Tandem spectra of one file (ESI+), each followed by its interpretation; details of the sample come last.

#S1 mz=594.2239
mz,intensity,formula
69.0338,5,C4H5O+
85.0286,55,C4H5O2+
90.0550,100,
91.0390,4,C3H7O3+
97.0285,12,C5H5O2+
109.0284,5,C6H5O2+
127.0389,24,C6H7O3+
145.0497,56,C6H9O4+
163.0603,12,C6H11O5+
181.0612,7,
288.0641,13,C15H12O6+•
325.1128,5,C12H21O10+
Which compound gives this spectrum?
Composition C21H40NO18+; not identified further. RT 0.3 min.

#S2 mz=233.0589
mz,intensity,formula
58.9955,10,C2H3S+
60.0812,2,
72.0811,3,
76.0218,100,C2H6NS+
83.0606,6,C4H7N2+
84.0445,19,C4H6NO+
86.0965,5,C5H12N+
104.0706,4,
129.0283,7,
129.0658,3,
130.0500,18,C5H8NO3+
141.0481,4,
142.0323,3,
146.0271,3,
170.0271,8,C7H8NO2S+ (loss of CH5NO2)
187.0536,15,C7H11N2O2S+ (loss of CH2O2)
188.1012,3,
215.0485,2,
216.0330,3,
233.0594,22,C8H13N2O4S+ (precursor)
Which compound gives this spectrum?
Composition C8H13N2O4S+; not identified further. Class: Carboxylic acids and derivatives. RT 0.3 min.

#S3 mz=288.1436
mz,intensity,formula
60.0812,11,C3H10N+
70.0655,7,
85.0285,100,C4H5O2+
109.0285,27,
126.0227,3,
127.0391,42,C6H7O3+
144.1022,4,C7H14NO2+
145.0497,2,C6H9O4+
175.1186,2,
229.0710,17,C10H13O6+ (loss of C3H9N)
288.1440,63,C13H22NO6+ (precursor)
Which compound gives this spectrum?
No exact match. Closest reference: CAR 5:1 ([M]+ 244.1543), shifted by +43.9898 (+CO2). Ion formula C13H22NO6+. Reads as a carboxyl group added. The scaffold is a hypothesis. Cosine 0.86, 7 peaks. RT 0.4 min.

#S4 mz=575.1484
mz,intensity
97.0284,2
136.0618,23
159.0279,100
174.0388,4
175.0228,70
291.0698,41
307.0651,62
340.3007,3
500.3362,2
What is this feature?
Unassigned. RT 0.4 min.

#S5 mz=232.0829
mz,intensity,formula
76.0218,9,
85.0285,12,C4H5O2+
97.0285,15,C5H5O2+
127.0332,3,
136.0619,100,C5H6N5+ (loss of C5H4O2)
161.0692,3,
161.9021,2,
162.0777,93,C7H8N5+ (loss of C3H2O2)
174.1283,3,
189.0654,5,
232.0830,64,C10H10N5O2+ (precursor)
Which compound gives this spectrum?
Composition C10H10N5O2+; not identified further. Class: Imidazopyrimidines. RT 0.5 min.

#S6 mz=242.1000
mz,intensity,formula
112.0369,10,C3H7NNaO2+
153.0524,10,C6H10NaO3+ (loss of C3H7NO2)
171.0628,2,C6H12NaO4+ (loss of C3H5NO)
181.0474,3,
194.0781,1,C8H13NNaO3+ (loss of CH4O2)
224.0897,9,C9H15NNaO4+ (loss of H2O)
242.1001,100,C9H17NNaO5+ (precursor)
Best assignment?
C9H17NO5, seen as [M+Na]+. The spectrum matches pantothenic acid, CC(C)(CO)C(O)C(=O)NCCC(=O)O (MSI level 2). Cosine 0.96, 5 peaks. RT 0.5 min.

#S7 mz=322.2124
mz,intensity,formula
70.0655,7,C4H8N+
72.0811,36,C4H10N+
84.0444,9,C4H6NO+
177.0547,100,C10H9O3+
224.1171,7,
234.1127,91,C13H16NO3+ (loss of C4H12N2)
305.1864,36,C17H25N2O3+ (loss of NH3)
322.2125,27,C17H28N3O3+ (precursor)
Identity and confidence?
Ion C17H28N3O3+, likely [M+H]+ of C17H27N3O3; structure open. RT 0.5 min.
Chance of each structure for C17H27N3O3 [M+H]+: COc1cc(C=CC(=O)NCCCNCCCCN)ccc1O (in silico), p=18%; COc1cc(C=CC(=O)NCCCCNCCCN)ccc1O, p=16%; not listed, p=66%

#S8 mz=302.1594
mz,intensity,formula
60.0812,6,C3H10N+
62.0606,6,C2H8NO+
71.0494,5,C4H7O+
72.0810,6,C4H10N+
77.0888,4,
84.0813,8,C5H10N+
85.0285,54,C4H5O2+
102.0914,100,C5H12NO+
113.0599,33,C6H9O2+
123.1168,36,C9H15+
159.0657,20,C7H11O4+
197.0814,9,C10H13O4+
261.8875,5,
302.1597,51,C14H24NO6+ (precursor)
Identity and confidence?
acylcarnitine; CAR 7:2;O2; C14H23NO6; [M+H]+. RT 0.6 min.

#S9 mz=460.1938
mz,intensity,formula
70.0653,3,
166.0719,3,
180.0885,43,C7H10N5O+ from *C1CNc2nc(N)[nH]c(=O)c2N1C
194.1033,29,
313.1404,100,
314.1449,5,
331.1527,25,
388.9347,3,
Annotation?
[M+H]+ of C20H25N7O6: 5-methyltetrahydrofolic acid, CN1c2c(nc(N)[nH]c2=O)NCC1CNc1ccc(C(=O)NC(CCC(=O)O)C(=O)O)cc1. Class: Pteridines and derivatives. RT 0.6 min.
Chance of each structure for C20H25N7O6 [M+H]+: 5-methyltetrahydrofolic acid, CN1c2c(nc(N)[nH]c2=O)NCC1CNc1ccc(C(=O)NC(CCC(=O)O)C(=O)O)cc1, p=95%; not listed, p=5%

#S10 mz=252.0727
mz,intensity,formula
104.1069,6,
109.9566,6,
136.0618,33,C5H6N5+
161.1736,6,
162.0778,61,C7H8N5+ (loss of C2H2O4)
172.9527,6,
188.0574,24,C8H6N5O+ (loss of CH2O2 + H2O)
192.0518,25,C7H6N5O2+ (loss of C2H4O2)
206.0676,12,C8H8N5O2+ (loss of CH2O2)
234.0629,8,C9H8N5O3+ (loss of H2O)
252.0732,100,C9H10N5O4+ (precursor)
Which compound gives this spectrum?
Composition C9H10N5O4+; not identified further. Class: Carboxylic acids and derivatives. RT 0.6 min.

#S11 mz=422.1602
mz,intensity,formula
55.0184,5,C3H3O+
69.0703,5,C5H9+
84.0446,4,C4H6NO+
97.0649,100,C6H9O+
116.0166,13,C4H6NOS+
127.0577,10,C7H11S+
129.0660,4,C5H9N2O2+
130.0500,3,
144.0117,17,C5H6NO2S+
162.0221,46,C5H8NO3S+
172.0796,19,C8H14NOS+
190.0897,44,C8H16NO2S+
200.0746,6,C9H14NO2S+
216.9605,3,
237.1978,3,
258.0807,19,C11H16NO4S+
276.0904,23,C11H18NO5S+
285.9511,3,
293.1165,15,C11H21N2O5S+
347.1283,6,C14H23N2O6S+ (loss of C2H5NO2)
Best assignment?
Ion C16H28N3O8S+, likely [M+H]+ of C16H27N3O8S; structure open. Class: Carboxylic acids and derivatives. RT 2.1 min.
Chance of each structure for C16H27N3O8S [M+H]+: CCCC(CC(=O)O)SCC(NC(=O)CCC(N)C(=O)O)C(=O)NCC(=O)O (in silico), p=11%; CCC(O)C(CC=O)SCC(NC(=O)CCC(N)C(=O)O)C(=O)NCC(=O)O (in silico), p=3%; not listed, p=86%

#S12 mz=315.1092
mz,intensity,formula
55.0605,4,
58.0205,4,
159.0919,43,C10H11N2+
184.0872,38,C11H10N3+
188.1485,5,
214.0981,11,C12H12N3O+
216.1138,7,C12H14N3O+ (loss of C3HNO3)
258.0877,62,C13H12N3O3+ (loss of C2H3NO)
283.0821,42,C14H11N4O3+ (loss of CH4O)
302.7006,6,
315.1075,100,C15H15N4O4+ (precursor)
Annotation?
Ion C15H15N4O4+, likely [M+H]+ of C15H14N4O4; structure open. Class: Pteridines and derivatives. RT 3.1 min.

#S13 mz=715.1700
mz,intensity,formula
56.0500,34,C3H6N+
60.0448,5,C2H6NO+
61.0111,11,C2H5S+
69.0702,6,C5H9+
70.0290,5,C3H4NO+
70.0655,32,C4H8N+
72.0811,15,C4H10N+
74.0603,33,C3H8NO+
76.0218,9,C2H6NS+
84.0445,70,C4H6NO+
84.0809,60,C5H10N+
85.0477,4,
85.0844,4,
86.0965,100,C5H12N+
87.0554,20,C3H7N2O+
87.0998,4,
88.0393,6,C3H6NO2+
98.0601,5,C5H8NO+
101.0710,10,C4H9N2O+
102.0550,34,C4H8NO2+
104.0528,21,C4H10NS+
110.0714,8,
120.0808,38,C8H10N+
121.0843,4,
129.1023,57,C6H13N2O+
130.0500,4,C5H8NO3+
130.1060,4,
136.0758,6,C8H10NO+
143.1182,4,
146.0636,8,C6H12NOS+
157.0970,5,C7H13N2O2+
174.0587,4,C7H12NO2S+
187.1441,10,C9H19N2O2+
215.1395,3,
216.0978,4,
234.1235,4,
What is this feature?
Best formula C22H38N2O22S as [M+H]+; not identified further. RT 4.2 min.

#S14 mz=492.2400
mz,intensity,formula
56.9744,4,
57.0703,44,C4H9+
61.0727,3,
70.9925,3,
71.0858,100,C5H11+
99.1219,4,
101.9997,4,
113.1325,17,C8H17+
116.0164,6,C4H6NOS+
129.0663,7,C5H9N2O2+
130.0322,19,C5H8NOS+
130.0499,4,
144.0115,19,C5H6NO2S+
148.0433,6,C5H10NO2S+
203.8491,5,
216.0323,32,C8H10NO4S+
217.1264,7,C11H21O2S+
234.0429,23,C8H12NO5S+
260.1679,31,C13H26NO2S+
346.1696,17,C16H28NO5S+
363.1945,15,C16H31N2O5S+
417.2056,17,C19H33N2O6S+ (loss of C2H5NO2)
466.2248,5,
Annotation?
Ion C21H38N3O8S+, likely [M+H]+ of C21H37N3O8S; structure open. Class: Carboxylic acids and derivatives. RT 4.3 min.
Chance of each structure for C21H37N3O8S [M+H]+: CCCCC(CC)COC(=O)CCSCC(NC(=O)CCC(N)C(=O)O)C(=O)NCC(=O)O (in silico), p=13%; CCCCCCCCOC(=O)CCSCC(NC(=O)CCC(N)C(=O)O)C(=O)NCC(=O)O (in silico), p=4%; not listed, p=83%

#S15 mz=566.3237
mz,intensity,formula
60.0811,10,C3H10N+
86.0965,24,C5H12N+
88.1038,2,
88.1112,2,
104.1071,87,C5H14NO+
125.0002,3,
150.9584,3,
184.0735,100,
258.0733,2,
566.3239,3,C28H50NNaO7P+ (precursor)
What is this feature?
Composition C28H50NNaO7P+; not identified further. Class: Glycerophospholipids. RT 5.8 min.

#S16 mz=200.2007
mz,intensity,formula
57.0702,7,C4H9+
72.0445,2,C3H6NO+
74.0604,2,C3H8NO+
74.0967,28,C4H12N+
83.0856,1,C6H11+
88.0757,18,C4H10NO+
100.0758,11,C5H10NO+
102.0913,10,C5H12NO+ (loss of C7H14)
117.9594,6,
135.9700,2,
177.9565,2,
200.2008,100,C12H26NO+ (precursor)
Best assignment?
Ion C12H26NO+, likely [M+H]+ of C12H25NO; structure open. Class: Fatty Acyls. RT 5.9 min.
Chance of each structure for C12H25NO [M+H]+: N,N-diethyloctanamide, CCCCCCCC(=O)N(CC)CC, p=9%; Dodecanamide, CCCCCCCCCCCC(N)=O, p=7%; not listed, p=84%

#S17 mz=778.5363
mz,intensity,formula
67.0546,5,C5H7+
69.0702,4,C5H9+
71.0731,3,
79.0543,2,
81.0700,10,C6H9+
86.0964,43,C5H12N+
93.0701,3,
95.0857,8,C7H11+
107.0853,2,
121.1015,2,
146.9818,100,C2H5NaO4P+
202.7734,2,
573.4907,5,
595.4675,21,
719.4538,2,
Identity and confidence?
Ion C42H78NNaO8P+, likely [M+Na]+ of C42H78NO8P; structure open. Class: Glycerophospholipids. RT 7.7 min.

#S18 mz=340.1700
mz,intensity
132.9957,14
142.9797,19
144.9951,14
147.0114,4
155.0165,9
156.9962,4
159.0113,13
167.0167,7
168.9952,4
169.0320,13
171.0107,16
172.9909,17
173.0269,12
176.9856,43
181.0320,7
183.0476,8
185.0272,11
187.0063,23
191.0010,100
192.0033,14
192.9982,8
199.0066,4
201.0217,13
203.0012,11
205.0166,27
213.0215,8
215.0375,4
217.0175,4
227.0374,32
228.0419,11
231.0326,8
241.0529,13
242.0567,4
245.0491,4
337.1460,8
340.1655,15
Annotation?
Unassigned. RT 7.7 min.

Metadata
Sample origin: Mus musculus
Acquired on: Q Exactive
Preparation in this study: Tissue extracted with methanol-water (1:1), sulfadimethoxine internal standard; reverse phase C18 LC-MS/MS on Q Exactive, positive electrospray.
Sample metadata: extract: methanol-water (1:1); method: reverse phase C18, positive ESI, Q Exactive
Dataset: ABX 3D Mouse Plates 1-16
